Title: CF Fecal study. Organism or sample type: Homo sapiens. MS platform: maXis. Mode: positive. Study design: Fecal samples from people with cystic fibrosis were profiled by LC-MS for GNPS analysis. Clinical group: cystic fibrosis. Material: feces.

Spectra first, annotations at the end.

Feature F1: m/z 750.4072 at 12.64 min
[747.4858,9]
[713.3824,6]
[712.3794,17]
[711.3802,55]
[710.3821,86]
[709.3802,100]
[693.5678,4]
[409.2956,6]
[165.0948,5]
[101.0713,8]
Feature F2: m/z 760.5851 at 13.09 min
[760.5859,15] "C42H83NO8P+ precursor"
[586.4116,4]
[497.2851,4]
[486.2605,5]
[340.2909,5]
[339.2870,7] "C21H39O3+"
[329.2055,6]
[314.2733,6]
[313.2743,57] "C19H37O3+"
[291.2493,5]
[255.1595,4]
[200.1200,7]
[184.0735,100] "C5H15NO4P+"
[148.0061,12]
Feature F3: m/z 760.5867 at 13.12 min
[760.5882,46] "C42H83NO8P+ precursor"
[757.6418,5]
[425.3322,6]
[340.2940,8]
[339.2854,10]
[315.2784,11]
[314.2747,22]
[313.2740,56] "C19H37O3+"
[257.2433,8]
[257.1151,5] "C9H22O6P+"
[243.0863,6]
[185.0754,8]
[184.0737,100] "C5H15NO4P+"
[104.1100,8]
Feature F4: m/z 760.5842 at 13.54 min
[760.5857,34] "C42H83NO8P+ precursor"
[601.5217,6]
[504.2799,7]
[452.3601,5]
[185.0828,6]
[184.0737,100] "C5H15NO4P+"
[157.1227,9] "C9H17O2+"
[148.0036,10]

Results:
F1 (750.4072): Not annotated.
F2 (760.5851): Lipid: PC 34:1 (C42H82NO8P, [M+H]+).
F3 (760.5867): phosphatidylcholine; PC 34:1; C42H82NO8P; [M+H]+. Sum composition; the individual chains are not resolved.
F4 (760.5842): Fragments are those of a phosphatidylcholine. Mass fits PC 34:1, C42H82NO8P, as [M+H]+. Only the total of carbons and double bonds is known.
